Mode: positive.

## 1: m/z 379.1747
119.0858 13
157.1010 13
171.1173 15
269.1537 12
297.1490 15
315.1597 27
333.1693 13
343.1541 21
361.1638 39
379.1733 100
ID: Unassigned. Retention time: 6.2 min.

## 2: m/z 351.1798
107.0858 24 C8H11+
119.0858 20 C9H11+
145.1013 20 C11H13+
171.1168 23 C13H15+
189.1275 20 C13H17O+
269.1539 19 C18H21O2+ (CH6O4 lost)
287.1647 25 C18H23O3+ (CH2O2 + H2O lost)
315.1595 30 C19H23O4+ (2 H2O lost)
333.1703 39 C19H25O5+ (H2O lost)
351.1792 100 C19H27O6+ (precursor)
ID: Ion C19H27O6+, likely [M+H]+ of C19H26O6; structure open. (p = 0.91). Retention time: 6.2 min.

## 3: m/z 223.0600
107.0859 1 C8H11+
155.0702 1
159.1167 2
163.1117 2
177.1273 1
179.0339 2 C9H7O4+ (C2H4O lost)
181.0495 19 C9H9O4+ (C2H2O lost)
205.1223 2
208.0366 12 C10H8O5+•
223.0600 100 C11H11O5+ (precursor)
ID: Ion formula C11H11O5+; adduct and structure open. (p = 0.97). Retention time: 6.2 min.

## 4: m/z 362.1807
85.0290 10 C4H5O2+
99.0445 3
111.0444 7 C6H7O2+
127.0392 7 C6H7O3+
145.0496 100 C6H9O4+
199.0965 26 C10H15O4+
217.1070 16 C10H17O5+
309.1338 8 C16H21O6+ (2 H2O + NH3 lost)
327.1440 6 C16H23O7+ (H2O + NH3 lost)
345.1552 6 C16H25O8+ (NH3 lost)
ID: Ion C16H28NO8+, likely [M+NH4]+ of C16H24O8; structure open. (p = 0.99). Retention time: 6.3 min.

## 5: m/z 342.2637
81.0704 11 C6H9+
84.0813 6 C5H10N+
95.0860 2 C7H11+
105.0338 1 C7H5O+
123.1170 26 C9H15+
140.1434 15 C9H18N+
203.1272 2 C10H19O4+
307.1540 2
325.1646 1
342.2639 100 C19H36NO4+ (precursor)
ID: Ion formula C19H36NO4+; adduct and structure open. Class: Fatty Acyls. (p = 1.00). Retention time: 6.3 min.

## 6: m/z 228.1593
113.0600 100 C6H9O2+
119.0857 9 C9H11+
123.0806 8 C8H11O+
135.0804 14 C9H11O+ (C3H11NO2 lost)
147.1168 29 C11H15+ (CH7NO3 lost)
151.1117 60 C10H15O+ (C2H7NO2 lost)
165.1273 7 C11H17O+ (CH5NO2 lost)
175.1117 13 C12H15O+ (2 H2O + NH3 lost)
193.1223 35 C12H17O2+ (H2O + NH3 lost)
211.1328 29 C12H19O3+ (NH3 lost)
ID: Ion formula C12H22NO3+; adduct and structure open. (p = 1.00). Retention time: 6.3 min.

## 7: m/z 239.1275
85.0289 83 C4H5O2+
95.0860 53 C7H11+
97.0653 41 C6H9O+
107.0859 57 C8H11+
125.0963 100 C8H13O+
137.0961 99 C9H13O+
161.0961 48 C11H13O+ (C2H6O3 lost)
179.1065 76 C11H15O2+ (C2H4O2 lost)
221.1170 80 C13H17O3+ (H2O lost)
239.1273 67 C13H19O4+ (precursor)
ID: Ion C13H19O4+, likely [M+H]+ of C13H18O4; structure open. (p = 0.96). Retention time: 6.3 min.

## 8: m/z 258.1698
85.0653 3
111.0807 55 C7H11O+
113.0600 100 C6H9O2+
121.1013 7 C9H13+
177.1273 12 C12H17O+ (CH7NO3 lost)
195.1380 12 C12H19O2+ (CH5NO2 lost)
205.1223 14 C13H17O2+ (2 H2O + NH3 lost)
223.1328 47 C13H19O3+ (H2O + NH3 lost)
241.1433 35 C13H21O4+ (NH3 lost)
258.1683 4 C13H24NO4+ (precursor)
ID: Ion formula C13H24NO4+; adduct and structure open. Class: Lactones. (p = 1.00). Retention time: 6.3 min.

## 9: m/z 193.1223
107.0859 46 C8H11+ (C4H6O2 lost)
119.0857 55 C9H11+ (C3H6O2 lost)
133.1012 76 C10H13+ (C2H4O2 lost)
135.0805 85 C9H11O+ (C3H6O lost)
135.1169 70 C10H15+ (C2H2O2 lost)
147.1168 62 C11H15+ (CH2O2 lost)
151.1118 100 C10H15O+ (C2H2O lost)
175.1117 50 C12H15O+ (H2O lost)
175.1481 40
193.1227 84 C12H17O2+ (precursor)
ID: Ion formula C12H17O2+; adduct and structure open. (p = 1.00). Retention time: 6.3 min.

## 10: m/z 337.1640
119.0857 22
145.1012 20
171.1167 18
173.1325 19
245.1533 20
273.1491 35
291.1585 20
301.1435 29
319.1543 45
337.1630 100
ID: Unknown. Retention time: 6.3 min.

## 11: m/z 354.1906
101.0601 100 C5H9O2+
245.1530 23 C16H21O2+
255.1382 26 C17H19O2+ (CH9NO4 lost)
273.1486 45 C17H21O3+ (CH7NO3 lost)
291.1590 52 C17H23O4+ (CH5NO2 lost)
301.1436 42 C18H21O4+ (2 H2O + NH3 lost)
301.1803 23
319.1540 92 C18H23O5+ (H2O + NH3 lost)
319.1908 22
337.1643 78 C18H25O6+ (NH3 lost)
ID: Ion C18H28NO6+, likely [M+NH4]+ of C18H24O6; structure open. (p = 0.96). Retention time: 6.3 min.

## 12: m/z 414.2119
269.1539 28 C18H21O2+
287.1644 35 C18H23O3+
315.1595 51 C19H23O4+ (CH9NO4 lost)
319.1537 29 C18H23O5+ (C2H9NO3 lost)
333.1693 66 C19H25O5+ (CH7NO3 lost)
343.1532 31
351.1804 33 C19H27O6+ (CH5NO2 lost)
361.1645 79 C20H25O6+ (2 H2O + NH3 lost)
379.1757 100 C20H27O7+ (H2O + NH3 lost)
397.1907 35
ID: Ion C20H32NO8+, likely [M+NH4]+ of C20H28O8; structure open. (p = 0.97). Retention time: 6.3 min.

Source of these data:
Source given for the study: environmental samples
Mass spectrometer: Q Exactive
Study design: Dissolved organic matter was collected from seawater at reef and nearshore sites around Aruba to profile its chemistry by untargeted mass spectrometry. Reef and nearshore site types are compared, with extraction and analysis blanks included.
Setting: nearshore
Depth (m): 14
Method: C18 reverse phase, Q Exactive
Extract: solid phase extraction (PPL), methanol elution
Material: seawater dissolved organic matter
Project: DOM samples from Aruba 2019
Tags: dissolved organic matter
Repository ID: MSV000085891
